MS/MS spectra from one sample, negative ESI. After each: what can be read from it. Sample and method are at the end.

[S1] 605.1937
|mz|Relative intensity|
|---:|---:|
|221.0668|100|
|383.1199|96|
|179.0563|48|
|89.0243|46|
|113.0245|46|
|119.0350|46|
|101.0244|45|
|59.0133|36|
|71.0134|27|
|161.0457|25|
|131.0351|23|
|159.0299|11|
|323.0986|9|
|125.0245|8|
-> Ion formula C22H37O19-; adduct and structure open. Class: Organooxygen compounds. RT = 20.5 min.
Peak formulas, by exact mass: 59.0133 = C2H3O2-; 71.0134 = C3H3O2-; 89.0243 = C3H5O3-; 101.0244 = C4H5O3-; 113.0245 = C5H5O3-; 119.0350 = C4H7O4-; 125.0245 = C6H5O3-; 131.0351 = C5H7O4-; 159.0299 = C6H7O5-; 161.0457 = C6H9O5-; 179.0563 = C6H11O6-; 221.0668 = C8H13O7-; 323.0986 = C12H19O10-; 383.1199 = C14H23O12-

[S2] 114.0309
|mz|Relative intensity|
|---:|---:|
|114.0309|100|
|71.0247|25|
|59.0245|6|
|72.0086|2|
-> Ion C3H4N3O2-, likely [M-H]- of C3H5N3O2; structure open. RT = 12.8 min.
Peak formulas, by exact mass: 71.0247 = C2H3N2O- (loss of HNCO); 72.0086 = C2H2NO2- (loss of CH2N2); 114.0309 = precursor
Structure candidates for C3H5N3O2 [M-H]-, most likely first: 1,3,5-triazinane-2,4-dione, O=C1NCNC(=O)N1 (0.11); 1,2,4-triazinane-3,5-dione, O=C1CNNC(=O)N1 (0.08); NC1=NC(=O)NC1O (in silico) (0.06); none of these (0.75)

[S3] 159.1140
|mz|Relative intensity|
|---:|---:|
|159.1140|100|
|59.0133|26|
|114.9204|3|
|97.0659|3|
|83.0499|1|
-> Ion C7H15N2O2-, likely [M-H]- of C7H16N2O2; structure open. RT = 22.3 min.
Peak formulas, by exact mass: 59.0133 = C2H3O2-; 97.0659 = C6H9O- (loss of CH6N2O); 159.1140 = precursor

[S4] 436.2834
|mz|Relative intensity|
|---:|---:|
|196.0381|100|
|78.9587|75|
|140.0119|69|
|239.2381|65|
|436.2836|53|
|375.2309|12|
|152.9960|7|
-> Ion formula C21H43NO6P-; adduct and structure open. Class: Glycerophospholipids. RT = 10.9 min.
Peak formulas, by exact mass: 78.9587 = O3P-; 140.0119 = C2H7NO4P-; 152.9960 = C3H6O5P-; 196.0381 = C5H11NO5P-; 239.2381 = C16H31O-; 375.2309 = C19H36O5P- (loss of C2H7NO); 436.2836 = precursor

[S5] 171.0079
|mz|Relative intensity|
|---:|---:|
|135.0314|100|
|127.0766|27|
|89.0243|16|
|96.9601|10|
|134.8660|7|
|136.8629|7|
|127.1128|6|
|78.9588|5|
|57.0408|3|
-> Ion formula C5H4ClN4O-; adduct and structure open. RT = 12.1 min.
Peak formulas, by exact mass: 135.0314 = C5H3N4O- (loss of HCl)
Structure candidates for C5H4N4O [M+Cl]-, most likely first: Hypoxanthine, Oc1ncnc2nc[nH]c12 (0.18); Allopurinol, Oc1ncnc2n[nH]cc12 (0.09); 2-Hydroxypurine, O=c1ncc2[nH]cnc2[nH]1 (0.03); none of these (0.70)

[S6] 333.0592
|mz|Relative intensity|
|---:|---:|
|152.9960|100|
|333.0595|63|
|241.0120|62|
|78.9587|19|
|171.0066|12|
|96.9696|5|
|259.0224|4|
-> Ion C9H18O11P-, likely [M-H]- of C9H19O11P; structure open. Class: Glycerophospholipids. RT = 18.5 min.
Peak formulas, by exact mass: 78.9587 = O3P-; 96.9696 = H2O4P-; 152.9960 = C3H6O5P-; 171.0066 = C3H8O6P-; 241.0120 = C6H10O8P- (loss of C3H8O3); 333.0595 = precursor
Structure candidates for C9H19O11P [M-H]-, most likely first: Glycerylphosphoinositol, O=P(O)(OCC(O)CO)OC1C(O)C(O)C(O)C(O)C1O (0.49); O=P(O)(OCC(O)CO)OC1OC(CO)C(O)C(O)C1O (0.07); O=P(O)(OC(CO)CO)OC1C(O)C(O)C(O)C(O)C1O (in silico) (0.03); none of these (0.41)

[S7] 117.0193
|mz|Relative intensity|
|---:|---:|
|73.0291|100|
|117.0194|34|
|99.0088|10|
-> Ion C4H5O4-, likely [M-H]- of C4H6O4; structure open. RT = 11.7 min.
Peak formulas, by exact mass: 73.0291 = C3H5O2- (loss of CO2); 99.0088 = C4H3O3- (loss of H2O); 117.0194 = precursor
Structure candidates for C4H6O4 [M-H]-, most likely first: Succinic acid, O=C(O)CCC(=O)O (0.48); none of these (0.52)

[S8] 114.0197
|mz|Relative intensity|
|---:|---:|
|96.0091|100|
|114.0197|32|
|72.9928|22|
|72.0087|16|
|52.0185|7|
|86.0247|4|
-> Ion formula C4H4NO3-; adduct and structure open. RT = 23.6 min.
Peak formulas, by exact mass: 52.0185 = C3H2N- (loss of CH2O3); 72.0087 = C2H2NO2- (loss of C2H2O); 72.9928 = C2HO3- (loss of C2H3N); 96.0091 = C4H2NO2- (loss of H2O); 114.0197 = precursor

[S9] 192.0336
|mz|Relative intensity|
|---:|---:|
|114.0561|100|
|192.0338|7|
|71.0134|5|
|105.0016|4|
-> Ion C6H10NO4S-, likely [M-H]- of C6H11NO4S; structure open. Class: Carboxylic acids and derivatives. RT = 12.0 min.
Peak formulas, by exact mass: 71.0134 = C3H3O2-; 114.0561 = C5H8NO2- (loss of CH2O2S); 192.0338 = precursor
Structure candidates for C6H11NO4S [M-H]-, most likely first: 2-(1-carboxyethylamino)-3-sulfanylpropanoic acid, CC(NC(CS)C(=O)O)C(=O)O (0.08); 2-(2-sulfanylethylamino)butanedioic acid, O=C(O)CC(NCCS)C(=O)O (0.05); none of these (0.87)

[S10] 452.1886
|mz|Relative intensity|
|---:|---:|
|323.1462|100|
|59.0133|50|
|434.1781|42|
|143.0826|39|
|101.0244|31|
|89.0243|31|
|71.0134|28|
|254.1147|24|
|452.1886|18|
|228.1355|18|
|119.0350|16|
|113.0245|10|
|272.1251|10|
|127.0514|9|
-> Ion C17H30N3O11-, likely [M-H]- of C17H31N3O11; structure open. RT = 21.0 min.
Peak formulas, by exact mass: 59.0133 = C2H3O2-; 71.0134 = C3H3O2-; 89.0243 = C3H5O3-; 101.0244 = C4H5O3-; 113.0245 = C5H5O3-; 119.0350 = C4H7O4-; 127.0514 = C5H7N2O2-; 143.0826 = C6H11N2O2-; 228.1355 = C10H18N3O3-; 254.1147 = C11H16N3O4-; 272.1251 = C11H18N3O5-; 323.1462 = C12H23N2O8-; 434.1781 = C17H28N3O10- (loss of H2O); 452.1886 = precursor

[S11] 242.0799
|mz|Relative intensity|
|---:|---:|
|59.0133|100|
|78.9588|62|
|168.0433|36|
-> Ion formula C7H17NO6P-; adduct and structure open. RT = 20.4 min.
Peak formulas, by exact mass: 59.0133 = C2H3O2-; 78.9588 = O3P-; 168.0433 = C4H11NO4P- (loss of C3H6O2)

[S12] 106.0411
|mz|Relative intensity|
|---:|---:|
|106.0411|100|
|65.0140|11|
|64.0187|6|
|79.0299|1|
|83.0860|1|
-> Ion C5H4N3-, likely [M-H]- of C5H5N3; structure open. RT = 22.8 min.
Peak formulas, by exact mass: 64.0187 = C4H2N- (loss of CH2N2); 65.0140 = C3HN2- (loss of C2H3N); 79.0299 = C4H3N2- (loss of HCN); 106.0411 = precursor
Structure candidates for C5H5N3 [M-H]-, most likely first: 2-(1-aminoethylidene)propanedinitrile, CC(N)=C(C#N)C#N (0.06); CC(CC#N)=NC#N (in silico) (0.05); none of these (0.89)

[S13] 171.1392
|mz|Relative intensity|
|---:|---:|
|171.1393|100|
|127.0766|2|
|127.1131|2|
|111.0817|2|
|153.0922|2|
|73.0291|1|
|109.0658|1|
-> Ion C10H19O2-, likely [M-H]- of C10H20O2; structure open. RT = 41.9 min.
Peak formulas, by exact mass: 73.0291 = C3H5O2- (loss of C7H14); 109.0658 = C7H9O- (loss of C3H10O); 111.0817 = C7H11O- (loss of C3H8O); 127.0766 = C7H11O2- (loss of C3H8); 127.1131 = C8H15O- (loss of C2H4O); 171.1393 = precursor

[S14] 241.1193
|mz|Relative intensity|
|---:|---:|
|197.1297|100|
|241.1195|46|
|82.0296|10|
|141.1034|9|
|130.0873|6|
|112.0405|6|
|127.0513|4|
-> Ion C11H17N2O4-, likely [M-H]- of C11H18N2O4; structure open. Class: Carboxylic acids and derivatives. RT = 11.4 min.
Peak formulas, by exact mass: 82.0296 = C4H4NO-; 112.0405 = C5H6NO2-; 130.0873 = C6H12NO2-; 141.1034 = C7H13N2O-; 197.1297 = C10H17N2O2- (loss of CO2); 241.1195 = precursor
Structure candidates for C11H18N2O4 [M-H]-, most likely first: Pyroglutamylleucine, CC(C)CC(NC(=O)C1CCC(=O)N1)C(=O)O (0.24); PyroglutamylIsoleucine, CCC(C)C(NC(=O)C1CCC(=O)N1)C(=O)O (0.24); 2-[(5-oxopyrrolidine-2-carbonyl)amino]hexanoic acid, CCCCC(NC(=O)C1CCC(=O)N1)C(=O)O (0.05); none of these (0.47)

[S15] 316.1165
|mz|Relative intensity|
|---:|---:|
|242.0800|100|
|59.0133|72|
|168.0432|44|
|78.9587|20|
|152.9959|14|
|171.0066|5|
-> Best structure, with high confidence: Glycero-3-phosphocholine, C[N+](C)(C)CCOP(=O)([O-])OCC(O)CO (C8H20NO6P, [M+CH3COO]-). Class: Glycerophospholipids. RT = 17.8 min.
Peak formulas, by exact mass: 59.0133 = C2H3O2-; 78.9587 = O3P- metaphosphate; 152.9959 = C3H6O5P- glycerophosphate minus water; 168.0432 = C4H11NO4P-; 171.0066 = C3H8O6P-; 242.0800 = C7H17NO6P- (piece *[N+](C)(C)CCOP(=O)([O-])OCC(O)CO)
Structure candidates for C8H20NO6P [M+CH3COO]-, most likely first: Glycero-3-phosphocholine, C[N+](C)(C)CCOP(=O)([O-])OCC(O)CO (0.99); none of these (0.01)

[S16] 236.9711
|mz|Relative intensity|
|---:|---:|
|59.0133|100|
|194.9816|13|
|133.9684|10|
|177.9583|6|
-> Formula only (level 4): C6H6O8S, [M-H]-. RT = 39.8 min.
Peak formulas, by exact mass: 59.0133 = C2H3O2-

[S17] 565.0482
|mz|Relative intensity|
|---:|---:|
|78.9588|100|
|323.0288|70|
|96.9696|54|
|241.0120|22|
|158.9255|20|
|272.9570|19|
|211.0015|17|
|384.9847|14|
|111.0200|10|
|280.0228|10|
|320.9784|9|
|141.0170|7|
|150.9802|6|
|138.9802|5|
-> Uridine diphosphate glucose, C15H24N2O17P2, [M-H]-, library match (level 2). SMILES O=P(O)(OCC1OC(n2ccc(=O)[nH]c2=O)C(O)C1O)OP(=O)(O)OC1OC(CO)C(O)C(O)C1O No standard was run, so an isomer is possible. Class: Nucleosides, nucleotides, and analogues / Pyrimidine nucleotides. RT = 18.4 min.
Peak formulas, by exact mass: 78.9588 = O3P-; 96.9696 = H2O4P-; 111.0200 = C4H3N2O2-; 138.9802 = C2H4O5P-; 150.9802 = C3H4O5P-; 211.0015 = C5H8O7P-; 241.0120 = C6H10O8P-; 272.9570 = C5H7O9P2-; 280.0228 = C8H11NO8P-; 320.9784 = C6H11O11P2-; 323.0288 = C9H12N2O9P-; 384.9847 = C9H11N2O11P2-

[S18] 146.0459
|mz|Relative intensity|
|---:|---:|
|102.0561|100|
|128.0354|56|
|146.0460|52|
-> Ion formula C5H8NO4-; adduct and structure open. Class: Carboxylic acids and derivatives. RT = 21.9 min.
Peak formulas, by exact mass: 102.0561 = C4H8NO2- (loss of CO2); 128.0354 = C5H6NO3- (loss of H2O); 146.0460 = precursor

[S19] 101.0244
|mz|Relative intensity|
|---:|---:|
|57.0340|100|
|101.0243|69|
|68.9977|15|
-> Ion formula C4H5O3-; adduct and structure open. RT = 33.0 min.
Peak formulas, by exact mass: 57.0340 = C3H5O- (loss of CO2); 68.9977 = C3HO2- (loss of CH4O); 101.0243 = precursor

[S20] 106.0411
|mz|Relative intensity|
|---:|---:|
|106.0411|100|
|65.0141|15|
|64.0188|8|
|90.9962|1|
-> Ion C5H4N3-, likely [M-H]- of C5H5N3; structure open. RT = 23.3 min.
Peak formulas, by exact mass: 64.0188 = C4H2N- (loss of CH2N2); 65.0141 = C3HN2- (loss of C2H3N); 106.0411 = precursor

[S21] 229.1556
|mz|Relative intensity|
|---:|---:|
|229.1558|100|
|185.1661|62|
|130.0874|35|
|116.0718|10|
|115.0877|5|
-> Ion C11H21N2O3-, likely [M-H]- of C11H22N2O3; structure open. Class: Carboxylic acids and derivatives. RT = 14.2 min.
Peak formulas, by exact mass: 115.0877 = C5H11N2O-; 116.0718 = C5H10NO2-; 130.0874 = C6H12NO2- (loss of C5H9NO); 185.1661 = C10H21N2O- (loss of CO2); 229.1558 = precursor
Structure candidates for C11H22N2O3 [M-H]-, most likely first: Valylleucine, CC(C)CC(NC(=O)C(N)C(C)C)C(=O)O (0.24); ValylIsoleucine, CCC(C)C(NC(=O)C(N)C(C)C)C(=O)O (0.15); Leucylvaline, CC(C)CC(N)C(=O)NC(C(=O)O)C(C)C (0.03); none of these (0.58)

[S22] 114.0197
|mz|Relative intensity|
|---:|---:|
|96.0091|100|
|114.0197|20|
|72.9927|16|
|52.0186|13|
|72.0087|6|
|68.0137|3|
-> Ion formula C4H4NO3-; adduct and structure open. RT = 24.0 min.
Peak formulas, by exact mass: 52.0186 = C3H2N- (loss of CH2O3); 72.0087 = C2H2NO2- (loss of C2H2O); 72.9927 = C2HO3- (loss of C2H3N); 96.0091 = C4H2NO2- (loss of H2O); 114.0197 = precursor

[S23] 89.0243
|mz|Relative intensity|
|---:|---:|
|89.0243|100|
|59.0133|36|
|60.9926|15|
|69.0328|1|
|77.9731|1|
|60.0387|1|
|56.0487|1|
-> Ion formula probably C3H5O3-. RT = 24.6 min.
Peak formulas, by exact mass: 59.0133 = C2H3O2- (loss of CH2O); 60.9926 = CHO3- (loss of C2H4); 89.0243 = precursor

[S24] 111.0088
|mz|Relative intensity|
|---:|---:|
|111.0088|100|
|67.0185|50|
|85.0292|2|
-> Ion C5H3O3-, likely [M-H]- of C5H4O3; structure open. RT = 20.8 min.
Peak formulas, by exact mass: 67.0185 = C4H3O- (loss of CO2); 111.0088 = precursor
Structure candidates for C5H4O3 [M-H]-, most likely first: Citraconic anhydride, CC1=CC(=O)OC1=O (0.14); 4-hydroxy-5-methylidenefuran-2-one, C=C1OC(=O)C=C1O (0.07); C=C1C=C(O)C(=O)O1 (in silico) (0.04); none of these (0.75)

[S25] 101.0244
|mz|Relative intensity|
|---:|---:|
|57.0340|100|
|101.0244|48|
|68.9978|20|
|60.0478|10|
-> Ion formula C4H5O3-; adduct and structure open. RT = 34.2 min.
Peak formulas, by exact mass: 57.0340 = C3H5O- (loss of CO2); 68.9978 = C3HO2- (loss of CH4O); 101.0244 = precursor

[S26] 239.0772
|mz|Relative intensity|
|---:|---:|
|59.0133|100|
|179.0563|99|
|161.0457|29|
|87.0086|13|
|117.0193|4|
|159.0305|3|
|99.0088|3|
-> Ion formula C8H15O8-; adduct and structure open. Class: Organooxygen compounds. RT = 18.4 min.
Peak formulas, by exact mass: 59.0133 = C2H3O2-; 87.0086 = C3H3O3-; 161.0457 = C6H9O5- (loss of C2H6O3); 179.0563 = C6H11O6- (loss of C2H4O2)

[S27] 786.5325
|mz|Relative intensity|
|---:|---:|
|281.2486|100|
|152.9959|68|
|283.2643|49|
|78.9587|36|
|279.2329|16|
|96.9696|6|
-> Ion C42H77NO10P-, likely [M-H]- of C42H78NO10P; structure open. Class: Glycerophospholipids. RT = 10.7 min.
Peak formulas, by exact mass: 78.9587 = O3P-; 96.9696 = H2O4P-; 152.9959 = C3H6O5P-; 279.2329 = C18H31O2-; 281.2486 = C18H33O2-; 283.2643 = C18H35O2-

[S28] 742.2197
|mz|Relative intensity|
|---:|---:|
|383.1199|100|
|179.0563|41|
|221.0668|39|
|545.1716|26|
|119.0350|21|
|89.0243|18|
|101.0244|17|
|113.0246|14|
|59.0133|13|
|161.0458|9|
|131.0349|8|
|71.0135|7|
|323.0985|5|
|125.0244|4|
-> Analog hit: Gal.beta.1-4GlcNAc | CC(=O)NC1C(O)OC(CO)C(OC2OC(CO)C(O)C(O)C2O)C1O | [M+Cl]- | delta +324.1056 | +C12H20O10. So [M+Cl]- of C26H45NO21. The link is tentative. RT = 20.6 min.
Peak formulas, by exact mass: 59.0133 = C2H3O2-; 71.0135 = C3H3O2-; 89.0243 = C3H5O3-; 101.0244 = C4H5O3-; 113.0246 = C5H5O3-; 119.0350 = C4H7O4-; 131.0349 = C5H7O4-; 161.0458 = C6H9O5-; 179.0563 = C6H11O6-; 221.0668 = C8H13O7-; 545.1716 = C20H33O17-

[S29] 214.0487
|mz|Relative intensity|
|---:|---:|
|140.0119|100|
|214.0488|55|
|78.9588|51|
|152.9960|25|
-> Ion formula C5H13NO6P-; adduct and structure open. Class: Glycerophospholipids. RT = 18.1 min.
Peak formulas, by exact mass: 78.9588 = O3P-; 140.0119 = C2H7NO4P- (loss of C3H6O2); 152.9960 = C3H6O5P- (loss of C2H7NO); 214.0488 = precursor

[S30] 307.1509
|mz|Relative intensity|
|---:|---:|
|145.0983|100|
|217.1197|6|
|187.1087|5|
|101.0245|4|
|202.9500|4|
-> Ion formula C12H23N2O7-; adduct and structure open. Class: Carboxylic acids and derivatives. RT = 22.6 min.
Peak formulas, by exact mass: 145.0983 = C6H13N2O2-; 187.1087 = C8H15N2O3-; 217.1197 = C9H17N2O4- (loss of C3H6O3)

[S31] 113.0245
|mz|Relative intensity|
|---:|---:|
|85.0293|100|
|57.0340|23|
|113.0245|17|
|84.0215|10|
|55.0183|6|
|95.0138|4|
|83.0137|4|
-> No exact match. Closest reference: 1,2,4-benzenetriol, Oc1ccc(O)c(O)c1 ([M-H]- 125.0244), shifted by -12.0000 (-C). Likely C5H6O3, observed as [M-H]-. The scaffold is a hypothesis. RT = 16.1 min.
Peak formulas, by exact mass: 55.0183 = C3H3O- (loss of C2H2O2); 57.0340 = C3H5O- (loss of C2O2); 83.0137 = C4H3O2- (loss of CH2O); 85.0293 = C4H5O2- (loss of CO); 95.0138 = C5H3O2- (loss of H2O); 113.0245 = precursor

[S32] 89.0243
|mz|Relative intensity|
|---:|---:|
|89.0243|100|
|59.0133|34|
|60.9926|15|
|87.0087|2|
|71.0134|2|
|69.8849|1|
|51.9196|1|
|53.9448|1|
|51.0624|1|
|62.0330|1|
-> Ion C3H5O3-, likely [M-H]- of C3H6O3; structure open. RT = 25.0 min.
Peak formulas, by exact mass: 59.0133 = C2H3O2- (loss of CH2O); 60.9926 = CHO3- (loss of C2H4); 71.0134 = C3H3O2- (loss of H2O); 89.0243 = precursor
Structure candidates for C3H6O3 [M-H]-, most likely first: 3-hydroxypropionic acid, O=C(O)CCO (0.49); Dihydroxyacetone, O=C(CO)CO (0.14); oxetane-2,2-diol, OC1(O)CCO1 (0.03); none of these (0.34)

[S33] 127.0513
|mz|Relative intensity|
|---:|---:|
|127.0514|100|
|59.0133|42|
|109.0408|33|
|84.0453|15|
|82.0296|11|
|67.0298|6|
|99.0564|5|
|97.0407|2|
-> Ion formula C5H7N2O2-; adduct and structure open. RT = 17.8 min.
Peak formulas, by exact mass: 59.0133 = C2H3O2- (loss of C3H4N2); 67.0298 = C3H3N2- (loss of C2H4O2); 82.0296 = C4H4NO- (loss of CH3NO); 84.0453 = C4H6NO- (loss of HNCO); 97.0407 = C4H5N2O- (loss of CH2O); 99.0564 = C4H7N2O- (loss of CO); 109.0408 = C5H5N2O- (loss of H2O); 127.0514 = precursor

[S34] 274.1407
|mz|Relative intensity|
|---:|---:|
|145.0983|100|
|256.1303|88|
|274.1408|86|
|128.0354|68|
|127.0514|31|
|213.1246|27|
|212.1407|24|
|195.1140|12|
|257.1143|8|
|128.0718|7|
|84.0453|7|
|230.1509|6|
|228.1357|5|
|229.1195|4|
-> Ion formula C11H20N3O5-; adduct and structure open. Class: Carboxylic acids and derivatives. RT = 20.5 min.
Peak formulas, by exact mass: 84.0453 = C4H6NO-; 127.0514 = C5H7N2O2-; 128.0354 = C5H6NO3-; 128.0718 = C6H10NO2-; 145.0983 = C6H13N2O2-; 195.1140 = C10H15N2O2- (loss of CH5NO3); 212.1407 = C10H18N3O2- (loss of CH2O3); 213.1246 = C10H17N2O3- (loss of CH3NO2); 228.1357 = C10H18N3O3- (loss of CH2O2); 230.1509 = C10H20N3O3- (loss of CO2); 256.1303 = C11H18N3O4- (loss of H2O); 257.1143 = C11H17N2O5- (loss of NH3); 274.1408 = precursor

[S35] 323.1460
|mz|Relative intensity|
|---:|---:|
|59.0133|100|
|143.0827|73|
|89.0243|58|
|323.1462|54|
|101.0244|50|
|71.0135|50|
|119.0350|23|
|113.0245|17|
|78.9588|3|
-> Ion formula C12H23N2O8-; adduct and structure open. RT = 22.8 min.
Peak formulas, by exact mass: 59.0133 = C2H3O2-; 71.0135 = C3H3O2-; 89.0243 = C3H5O3-; 101.0244 = C4H5O3-; 113.0245 = C5H5O3-; 119.0350 = C4H7O4-; 143.0827 = C6H11N2O2-; 323.1462 = precursor

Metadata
Source: Mus musculus
Acquired on: Thermo Exactive Plus Orbitrap
Method: HILIC, negative mode
Time: 9 h
Genotype: wild type
Material: bone marrow-derived macrophages
Treatment: LPS
This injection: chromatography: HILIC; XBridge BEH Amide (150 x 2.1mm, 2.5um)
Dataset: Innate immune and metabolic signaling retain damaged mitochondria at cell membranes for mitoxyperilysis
